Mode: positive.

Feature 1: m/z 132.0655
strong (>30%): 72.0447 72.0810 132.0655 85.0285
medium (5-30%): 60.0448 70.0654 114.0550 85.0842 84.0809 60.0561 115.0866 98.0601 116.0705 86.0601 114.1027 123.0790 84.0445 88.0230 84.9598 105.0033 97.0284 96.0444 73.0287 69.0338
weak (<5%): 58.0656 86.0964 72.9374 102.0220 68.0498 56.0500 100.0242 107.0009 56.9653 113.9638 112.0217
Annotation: Composition C5H10NO3+; not identified further. Estimated probability 0.97. Observed at 14 s.
Annotated peaks: 132.0655 C5H10NO3+ precursor; 114.0550 C5H8NO2+ (loss of H2O); 97.0284 C5H5O2+ (loss of H2O + NH3); 96.0444 C5H6NO+ (loss of 2 H2O); 86.0601 C4H8NO+ (loss of CH2O2); 85.0285 C4H5O2+ (loss of CH5NO); 84.0445 C4H6NO+ (loss of CH4O2); 73.0287 C3H5O2+ (loss of C2H5NO); 72.0447 C3H6NO+ (loss of C2H4O2); 70.0654 C4H8N+ (loss of CH2O3); 69.0338 C4H5O+ (loss of CH5NO2); 68.0498 C4H6N+ (loss of CH2O2 + H2O); 60.0448 C2H6NO+ (loss of C3H4O2); 58.0656 C3H8N+ (loss of C2H2O3); 56.0500 C3H6N+ (loss of C2H4O3)

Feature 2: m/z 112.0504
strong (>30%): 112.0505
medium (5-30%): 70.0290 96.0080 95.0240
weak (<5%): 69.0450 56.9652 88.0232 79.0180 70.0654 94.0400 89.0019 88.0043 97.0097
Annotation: Likely formula C4H5N3O ([M+H]+, ion C4H6N3O+). Likely class: Diazines. Estimated probability 0.99. Observed at 20 s.
Annotated peaks: 112.0505 C4H6N3O+ precursor; 95.0240 C4H3N2O+ (loss of NH3); 94.0400 C4H4N3+ (loss of H2O); 70.0290 C3H4NO+ (loss of CH2N2); 69.0450 C3H5N2+ (loss of HNCO)
Structure candidates for C4H5N3O [M+H]+, most likely first: Cytosine, N=c1ccnc(O)[nH]1: 0.38; Isocytosine, Nc1nc(=O)cc[nH]1: 0.17; 1,3-dihydro-1,3,5-triazepin-2-one, O=C1NC=CN=CN1: 0.06; other: 0.39

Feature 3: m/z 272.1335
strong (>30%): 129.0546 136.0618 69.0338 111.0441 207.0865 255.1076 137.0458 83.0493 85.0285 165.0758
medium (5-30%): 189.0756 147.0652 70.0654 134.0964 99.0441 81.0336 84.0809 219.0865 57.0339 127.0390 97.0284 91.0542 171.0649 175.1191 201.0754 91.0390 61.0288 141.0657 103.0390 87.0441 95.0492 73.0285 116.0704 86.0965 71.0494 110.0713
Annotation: Composition C9H22NO8+; not identified further. Estimated probability 1.00. Observed at 20 s.
Annotated peaks: 255.1076 C9H19O8+ (loss of NH3); 219.0865 C9H15O6+ (loss of 2 H2O + NH3); 207.0865 C8H15O6+ (loss of CH7NO2); 201.0754 C9H13O5+ (loss of H9NO3); 189.0756 C8H13O5+ (loss of CH9NO3); 171.0649 C8H11O4+; 165.0758 C6H13O5+; 147.0652 C6H11O4+; 129.0546 C6H9O3+; 127.0390 C6H7O3+; 111.0441 C6H7O2+; 103.0390 C4H7O3+; 99.0441 C5H7O2+; 97.0284 C5H5O2+; 95.0492 C6H7O+; 91.0542 C7H7+; 91.0390 C3H7O3+; 87.0441 C4H7O2+; 85.0285 C4H5O2+; 83.0493 C5H7O+; 81.0336 C5H5O+; 73.0285 C3H5O2+; 71.0494 C4H7O+; 69.0338 C4H5O+; 61.0288 C2H5O2+; 57.0339 C3H5O+

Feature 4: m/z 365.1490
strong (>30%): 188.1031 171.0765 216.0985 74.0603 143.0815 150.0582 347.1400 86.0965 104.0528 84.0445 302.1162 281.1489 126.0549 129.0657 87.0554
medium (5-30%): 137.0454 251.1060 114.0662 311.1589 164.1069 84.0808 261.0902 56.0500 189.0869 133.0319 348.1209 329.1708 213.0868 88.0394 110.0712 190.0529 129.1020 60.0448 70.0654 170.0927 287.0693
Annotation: Likely formula C13H24N4O6S ([M+H]+, ion C13H25N4O6S+). Likely class: Polypeptides. Estimated probability 0.99. Observed at 25 s.
Annotated peaks: 348.1209 C13H22N3O6S+ (loss of NH3); 347.1400 C13H23N4O5S+ (loss of H2O); 302.1162 C12H20N3O4S+ (loss of CH5NO2); 287.0693 C11H15N2O5S+ (loss of C2H10N2O); 261.0902 C10H17N2O4S+; 251.1060 C9H19N2O4S+; 216.0985 C8H14N3O4+; 213.0868 C9H13N2O4+; 190.0529 C7H12NO3S+; 189.0869 C7H13N2O4+; 188.1031 C7H14N3O3+; 171.0765 C7H11N2O3+; 170.0927 C7H12N3O2+; 164.1069 C10H14NO+; 150.0582 C5H12NO2S+; 143.0815 C6H11N2O2+; 133.0319 C5H9O2S+; 129.1020 C6H13N2O+; 129.0657 C5H9N2O2+; 126.0549 C6H8NO2+; 114.0662 C4H8N3O+; 110.0712 C5H8N3+; 104.0528 C4H10NS+; 88.0394 C3H6NO2+; 87.0554 C3H7N2O+; 86.0965 C5H12N+; 84.0808 C5H10N+; 84.0445 C4H6NO+; 74.0603 C3H8NO+; 70.0654 C4H8N+; 60.0448 C2H6NO+; 56.0500 C3H6N+
Structure candidates for C13H24N4O6S [M+H]+, most likely first: Asn-Thr-Met, CSCCC(NC(=O)C(NC(=O)C(N)CC(N)=O)C(C)O)C(=O)O: 0.48; other: 0.52

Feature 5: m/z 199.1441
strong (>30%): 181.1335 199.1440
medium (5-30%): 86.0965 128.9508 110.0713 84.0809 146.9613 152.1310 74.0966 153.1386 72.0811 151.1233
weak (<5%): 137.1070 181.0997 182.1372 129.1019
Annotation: Composition C10H19N2O2+; not identified further. Estimated probability 0.98. Observed at 25 s.
Annotated peaks: 199.1440 C10H19N2O2+ precursor; 181.1335 C10H17N2O+ (loss of H2O); 153.1386 C9H17N2+ (loss of CH2O2); 151.1233 C9H15N2+ (loss of CH4O2); 137.1070 C8H13N2+ (loss of C2H6O2); 86.0965 C5H12N+; 84.0809 C5H10N+; 74.0966 C4H12N+; 72.0811 C4H10N+

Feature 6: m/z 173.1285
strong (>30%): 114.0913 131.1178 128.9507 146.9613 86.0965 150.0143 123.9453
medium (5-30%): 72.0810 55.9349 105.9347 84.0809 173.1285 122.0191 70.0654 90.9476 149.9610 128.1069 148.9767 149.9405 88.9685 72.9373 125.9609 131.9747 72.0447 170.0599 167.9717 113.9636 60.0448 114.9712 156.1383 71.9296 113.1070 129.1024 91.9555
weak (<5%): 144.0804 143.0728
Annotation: Composition C8H17N2O2+; not identified further. May be an in-source fragment. Estimated probability 1.00. Observed at 28 s.
Annotated peaks: 173.1285 C8H17N2O2+ precursor; 131.1178 C6H15N2O+ (loss of C2H2O); 129.1024 C6H13N2O+ (loss of C2H4O); 128.1069 C7H14NO+ (loss of CH3NO); 114.0913 C6H12NO+ (loss of C2H5NO); 113.1070 C6H13N2+ (loss of C2H4O2); 86.0965 C5H12N+ (loss of C3H5NO2); 84.0809 C5H10N+ (loss of C3H7NO2); 72.0810 C4H10N+; 72.0447 C3H6NO+; 70.0654 C4H8N+; 60.0448 C2H6NO+

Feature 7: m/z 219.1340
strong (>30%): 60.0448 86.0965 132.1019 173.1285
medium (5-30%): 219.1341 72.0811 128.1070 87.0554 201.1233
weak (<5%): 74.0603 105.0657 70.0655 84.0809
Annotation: Neutral formula C9H18N2O4 ([M+H]+); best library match Serylleucine, SMILES CC(C)CC(NC(=O)C(N)CO)C(=O)O. Ambiguous: Ser-Ile (CCC(C)C(NC(=O)C(N)CO)C(=O)O) fits too. Observed at 29 s.
Annotated peaks: 219.1341 C9H19N2O4+ precursor; 201.1233 C9H17N2O3+ (loss of H2O); 173.1285 C8H17N2O2+ (loss of CH2O2); 132.1019 C6H14NO2+ (loss of C3H5NO2); 128.1070 C7H14NO+ (loss of C2H5NO3); 105.0657 C3H9N2O2+; 87.0554 C3H7N2O+; 86.0965 C5H12N+; 84.0809 C5H10N+; 74.0603 C3H8NO+; 72.0811 C4H10N+; 70.0655 C4H8N+; 60.0448 C2H6NO+

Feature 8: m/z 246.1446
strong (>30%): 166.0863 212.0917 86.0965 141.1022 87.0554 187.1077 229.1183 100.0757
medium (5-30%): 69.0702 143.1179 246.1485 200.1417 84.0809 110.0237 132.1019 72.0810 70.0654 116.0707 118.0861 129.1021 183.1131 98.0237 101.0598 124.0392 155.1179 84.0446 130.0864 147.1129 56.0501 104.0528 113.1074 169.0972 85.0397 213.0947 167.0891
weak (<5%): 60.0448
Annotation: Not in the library, but it fragments like aspartylleucine (CC(C)CC(NC(=O)C(N)CC(=O)O)C(=O)O) offset by -0.9840 = +HN -O. (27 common, 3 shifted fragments) Formula C10H19N3O4, [M+H]+. Treat the relationship as a lead only. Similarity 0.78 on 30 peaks. Observed at 30 s.
Annotated peaks: 229.1183 C10H17N2O4+ (loss of NH3); 187.1077 C8H15N2O3+ (loss of C2H5NO); 183.1131 C9H15N2O2+ (loss of CH5NO2); 169.0972 C8H13N2O2+ (loss of C2H7NO2); 166.0863 C9H12NO2+ (loss of CH8N2O2); 155.1179 C8H15N2O+ (loss of C2H5NO3); 143.1179 C7H15N2O+; 141.1022 C7H13N2O+; 132.1019 C6H14NO2+; 129.1021 C6H13N2O+; 124.0392 C6H6NO2+; 116.0707 C5H10NO2+; 113.1074 C6H13N2+; 110.0237 C5H4NO2+; 98.0237 C4H4NO2+; 87.0554 C3H7N2O+; 86.0965 C5H12N+; 85.0397 C3H5N2O+; 84.0809 C5H10N+; 84.0446 C4H6NO+; 72.0810 C4H10N+; 70.0654 C4H8N+; 69.0702 C5H9+; 56.0501 C3H6N+

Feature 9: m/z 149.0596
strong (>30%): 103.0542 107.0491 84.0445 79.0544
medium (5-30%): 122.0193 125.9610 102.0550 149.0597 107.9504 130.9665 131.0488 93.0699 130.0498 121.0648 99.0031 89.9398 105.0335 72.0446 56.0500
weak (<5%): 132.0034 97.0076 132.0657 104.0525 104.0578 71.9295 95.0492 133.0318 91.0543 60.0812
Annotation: Likely formula C9H8O2 ([M+H]+, ion C9H9O2+). Estimated probability 0.95. Observed at 30 s.
Annotated peaks: 149.0597 C9H9O2+ precursor; 131.0488 C9H7O+ (loss of H2O); 121.0648 C8H9O+ (loss of CO); 107.0491 C7H7O+ (loss of C2H2O); 105.0335 C7H5O+ (loss of C2H4O); 103.0542 C8H7+ (loss of CH2O2); 93.0699 C7H9+ (loss of C2O2); 79.0544 C6H7+ (loss of C3H2O2)

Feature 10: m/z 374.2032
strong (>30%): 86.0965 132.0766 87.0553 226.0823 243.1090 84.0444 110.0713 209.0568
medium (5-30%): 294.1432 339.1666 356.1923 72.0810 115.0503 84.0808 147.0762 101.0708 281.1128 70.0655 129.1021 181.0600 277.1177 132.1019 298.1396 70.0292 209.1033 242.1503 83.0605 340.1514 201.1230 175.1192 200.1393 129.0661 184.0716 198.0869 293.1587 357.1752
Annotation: Likely formula C15H27N5O6 ([M+H]+, ion C15H28N5O6+). Likely class: Polypeptides. Estimated probability 0.97. Observed at 35 s.
Annotated peaks: 356.1923 C15H26N5O5+ (loss of H2O); 339.1666 C15H23N4O5+ (loss of H2O + NH3); 298.1396 C13H20N3O5+ (loss of C2H8N2O); 281.1128 C13H17N2O5+ (loss of C2H11N3O); 277.1177 C14H17N2O4+ (loss of CH11N3O2); 243.1090 C9H15N4O4+; 242.1503 C11H20N3O3+; 226.0823 C9H12N3O4+; 209.1033 C9H13N4O2+; 201.1230 C9H17N2O3+; 200.1393 C9H18N3O2+; 198.0869 C8H12N3O3+; 184.0716 C7H10N3O3+; 181.0600 C8H9N2O3+; 175.1192 C6H15N4O2+; 147.0762 C5H11N2O3+; 132.1019 C6H14NO2+; 132.0766 C4H10N3O2+; 129.1021 C6H13N2O+; 129.0661 C5H9N2O2+; 115.0503 C4H7N2O2+; 110.0713 C5H8N3+; 101.0708 C4H9N2O+; 87.0553 C3H7N2O+; 86.0965 C5H12N+; 84.0808 C5H10N+; 84.0444 C4H6NO+; 83.0605 C4H7N2+; 72.0810 C4H10N+; 70.0655 C4H8N+; 70.0292 C3H4NO+
Structure candidates for C15H27N5O6 [M+H]+, most likely first: Asn-Gln-Ile, CCC(C)C(NC(=O)C(CCC(N)=O)NC(=O)C(N)CC(N)=O)C(=O)O: 0.09; Asn-Gln-Leu, CC(C)CC(NC(=O)C(CCC(N)=O)NC(=O)C(N)CC(N)=O)C(=O)O: 0.07; other: 0.84

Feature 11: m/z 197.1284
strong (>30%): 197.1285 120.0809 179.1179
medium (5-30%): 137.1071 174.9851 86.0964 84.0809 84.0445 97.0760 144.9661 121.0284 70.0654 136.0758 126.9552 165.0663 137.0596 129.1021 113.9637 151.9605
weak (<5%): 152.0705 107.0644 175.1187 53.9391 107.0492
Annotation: Composition C10H17N2O2+; not identified further. Estimated probability 1.00. Observed at 36 s.
Annotated peaks: 197.1285 C10H17N2O2+ precursor; 179.1179 C10H15N2O+ (loss of H2O); 152.0705 C8H10NO2+ (loss of C2H7N); 137.1071 C8H13N2+ (loss of C2H4O2); 137.0596 C8H9O2+ (loss of C2H8N2); 136.0758 C8H10NO+ (loss of C2H7NO); 129.1021 C6H13N2O+ (loss of C4H4O); 120.0809 C8H10N+ (loss of C2H7NO2); 107.0492 C7H7O+ (loss of C3H10N2O); 97.0760 C5H9N2+; 86.0964 C5H12N+; 84.0809 C5H10N+; 84.0445 C4H6NO+; 70.0654 C4H8N+

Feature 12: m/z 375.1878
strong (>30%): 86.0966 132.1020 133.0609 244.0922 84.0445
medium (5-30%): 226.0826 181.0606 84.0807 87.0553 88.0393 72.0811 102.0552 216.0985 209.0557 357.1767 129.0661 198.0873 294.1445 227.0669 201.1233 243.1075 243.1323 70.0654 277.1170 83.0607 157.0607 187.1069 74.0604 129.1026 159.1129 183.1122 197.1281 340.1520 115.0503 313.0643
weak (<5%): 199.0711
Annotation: Likely formula C15H26N4O7 ([M+H]+, ion C15H27N4O7+). Estimated probability 0.96. Observed at 40 s.
Annotated peaks: 357.1767 C15H25N4O6+ (loss of H2O); 294.1445 C14H20N3O4+ (loss of CH7NO3); 244.0922 C9H14N3O5+; 227.0669 C9H11N2O5+; 226.0826 C9H12N3O4+; 216.0985 C8H14N3O4+; 201.1233 C9H17N2O3+; 199.0711 C8H11N2O4+; 198.0873 C8H12N3O3+; 197.1281 C10H17N2O2+; 187.1069 C8H15N2O3+; 183.1122 C9H15N2O2+; 181.0606 C8H9N2O3+; 159.1129 C7H15N2O2+; 157.0607 C6H9N2O3+; 133.0609 C4H9N2O3+; 132.1020 C6H14NO2+; 129.1026 C6H13N2O+; 129.0661 C5H9N2O2+; 115.0503 C4H7N2O2+; 102.0552 C4H8NO2+; 88.0393 C3H6NO2+; 87.0553 C3H7N2O+; 86.0966 C5H12N+; 84.0807 C5H10N+; 84.0445 C4H6NO+; 83.0607 C4H7N2+; 74.0604 C3H8NO+; 72.0811 C4H10N+; 70.0654 C4H8N+

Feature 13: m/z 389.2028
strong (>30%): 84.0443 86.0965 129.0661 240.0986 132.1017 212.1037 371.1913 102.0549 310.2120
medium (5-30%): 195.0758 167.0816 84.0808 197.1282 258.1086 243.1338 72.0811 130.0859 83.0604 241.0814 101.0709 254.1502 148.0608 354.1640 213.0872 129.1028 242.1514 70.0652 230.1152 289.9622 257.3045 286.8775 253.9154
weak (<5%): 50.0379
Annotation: Likely formula C16H28N4O7 ([M+H]+, ion C16H29N4O7+). Likely class: Carboxylic acids and derivatives. Estimated probability 0.98. Observed at 47 s.
Annotated peaks: 371.1913 C16H27N4O6+ (loss of H2O); 258.1086 C10H16N3O5+; 254.1502 C12H20N3O3+; 243.1338 C11H19N2O4+; 241.0814 C10H13N2O5+; 240.0986 C10H14N3O4+; 213.0872 C9H13N2O4+; 212.1037 C9H14N3O3+; 197.1282 C10H17N2O2+; 195.0758 C9H11N2O3+; 167.0816 C8H11N2O2+; 148.0608 C5H10NO4+; 132.1017 C6H14NO2+; 130.0859 C6H12NO2+; 129.1028 C6H13N2O+; 129.0661 C5H9N2O2+; 102.0549 C4H8NO2+; 101.0709 C4H9N2O+; 86.0965 C5H12N+; 84.0808 C5H10N+; 84.0443 C4H6NO+; 83.0604 C4H7N2+; 72.0811 C4H10N+; 70.0652 C4H8N+
Structure candidates for C16H28N4O7 [M+H]+, most likely first: Gln-Glu-Leu, CC(C)CC(NC(=O)C(CCC(=O)O)NC(=O)C(N)CCC(N)=O)C(=O)O: 0.34; Gln-Glu-Ile, CCC(C)C(NC(=O)C(CCC(=O)O)NC(=O)C(N)CCC(N)=O)C(=O)O: 0.09; Glu-Gln-Leu, CC(C)CC(NC(=O)C(CCC(N)=O)NC(=O)C(N)CCC(=O)O)C(=O)O: 0.08; other: 0.49

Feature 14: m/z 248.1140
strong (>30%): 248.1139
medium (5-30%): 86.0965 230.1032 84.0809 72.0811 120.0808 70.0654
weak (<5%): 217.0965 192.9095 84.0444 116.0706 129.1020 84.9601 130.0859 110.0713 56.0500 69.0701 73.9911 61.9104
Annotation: Ion C11H14N5O2+; neutral C11H13N5O2, RDBE 8; structure open. Observed at 47 s.
Annotated peaks: 248.1139 C11H14N5O2+ precursor; 230.1032 C11H12N5O+ (loss of H2O); 217.0965 C10H11N5O+•; 120.0808 C8H10N+; 116.0706 C5H10NO2+; 110.0713 C5H8N3+; 84.0809 C5H10N+; 84.0444 C4H6NO+; 72.0811 C4H10N+; 70.0654 C4H8N+; 69.0701 C5H9+; 56.0500 C3H6N+

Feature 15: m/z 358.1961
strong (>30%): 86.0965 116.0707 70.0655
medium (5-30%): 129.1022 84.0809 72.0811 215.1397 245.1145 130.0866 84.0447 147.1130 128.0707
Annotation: Likely formula C16H27N3O6 ([M+H]+, ion C16H28N3O6+). Estimated probability 0.93. Observed at 48 s.
Annotated peaks: 215.1397 C10H19N2O3+; 147.1130 C6H15N2O2+; 130.0866 C6H12NO2+; 129.1022 C6H13N2O+; 128.0707 C6H10NO2+; 116.0707 C5H10NO2+; 86.0965 C5H12N+; 84.0809 C5H10N+; 84.0447 C4H6NO+; 72.0811 C4H10N+; 70.0655 C4H8N+

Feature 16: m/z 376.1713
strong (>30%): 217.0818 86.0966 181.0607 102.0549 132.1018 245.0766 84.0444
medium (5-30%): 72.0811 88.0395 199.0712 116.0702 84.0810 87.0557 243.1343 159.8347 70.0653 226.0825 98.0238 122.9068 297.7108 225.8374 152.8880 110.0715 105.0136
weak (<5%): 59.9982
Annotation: Likely formula C15H25N3O8 ([M+H]+, ion C15H26N3O8+). Likely class: Polypeptides. Estimated probability 0.96. Observed at 52 s.
Annotated peaks: 245.0766 C9H13N2O6+; 243.1343 C11H19N2O4+; 226.0825 C9H12N3O4+; 217.0818 C8H13N2O5+; 199.0712 C8H11N2O4+; 181.0607 C8H9N2O3+; 132.1018 C6H14NO2+; 116.0702 C5H10NO2+; 110.0715 C5H8N3+; 102.0549 C4H8NO2+; 98.0238 C4H4NO2+; 88.0395 C3H6NO2+; 87.0557 C3H7N2O+; 86.0966 C5H12N+; 84.0810 C5H10N+; 84.0444 C4H6NO+; 72.0811 C4H10N+; 70.0653 C4H8N+
Structure candidates for C15H25N3O8 [M+H]+, most likely first: Asp-Glu-Leu, CC(C)CC(NC(=O)C(CCC(=O)O)NC(=O)C(N)CC(=O)O)C(=O)O: 0.10; Asp-Glu-Ile, CCC(C)C(NC(=O)C(CCC(=O)O)NC(=O)C(N)CC(=O)O)C(=O)O: 0.07; Glu-Asp-Ile, CCC(C)C(NC(=O)C(CC(=O)O)NC(=O)C(N)CCC(=O)O)C(=O)O: 0.04; other: 0.79

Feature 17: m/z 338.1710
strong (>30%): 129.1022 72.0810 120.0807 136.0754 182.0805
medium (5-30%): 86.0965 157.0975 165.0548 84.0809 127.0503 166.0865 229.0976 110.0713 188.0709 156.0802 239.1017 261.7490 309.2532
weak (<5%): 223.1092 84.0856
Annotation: Likely formula C16H23N3O5 ([M+H]+, ion C16H24N3O5+). Estimated probability 0.97. Observed at 52 s.
Annotated peaks: 239.1017 C11H15N2O4+ (loss of C5H9NO); 229.0976 C13H13N2O2+; 188.0709 C11H10NO2+; 182.0805 C9H12NO3+; 166.0865 C9H12NO2+; 165.0548 C9H9O3+; 157.0975 C7H13N2O2+; 156.0802 C11H10N+; 136.0754 C8H10NO+; 129.1022 C6H13N2O+; 127.0503 C5H7N2O2+; 120.0807 C8H10N+; 110.0713 C5H8N3+; 86.0965 C5H12N+; 84.0809 C5H10N+; 72.0810 C4H10N+
Structure candidates for C16H23N3O5 [M+H]+, most likely first: Gly-Val-Tyr, CC(C)C(NC(=O)CN)C(=O)NC(Cc1ccc(O)cc1)C(=O)O: 0.19; Val-Gly-Tyr, CC(C)C(N)C(=O)NCC(=O)NC(Cc1ccc(O)cc1)C(=O)O: 0.04; other: 0.77

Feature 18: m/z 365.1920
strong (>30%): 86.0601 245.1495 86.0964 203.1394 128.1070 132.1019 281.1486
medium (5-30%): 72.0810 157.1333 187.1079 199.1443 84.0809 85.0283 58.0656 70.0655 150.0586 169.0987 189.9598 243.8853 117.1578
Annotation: Likely formula C15H28N2O8 ([M+H]+, ion C15H29N2O8+). Likely class: Carboxylic acids and derivatives. Estimated probability 0.94. Observed at 54 s.
Annotated peaks: 281.1486 C14H21N2O4+ (loss of CH8O4); 245.1495 C11H21N2O4+; 203.1394 C9H19N2O3+; 199.1443 C10H19N2O2+; 187.1079 C8H15N2O3+; 157.1333 C8H17N2O+; 132.1019 C6H14NO2+; 128.1070 C7H14NO+; 86.0964 C5H12N+; 86.0601 C4H8NO+; 85.0283 C4H5O2+; 84.0809 C5H10N+; 72.0810 C4H10N+; 70.0655 C4H8N+; 58.0656 C3H8N+

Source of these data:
Species: Rattus norvegicus
MS platform: maXis
Method: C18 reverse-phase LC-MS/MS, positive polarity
Material: feces
Dataset: MJ2.1 Metaboloties - C18-LC-MS/MS - Positive polarity
Accession: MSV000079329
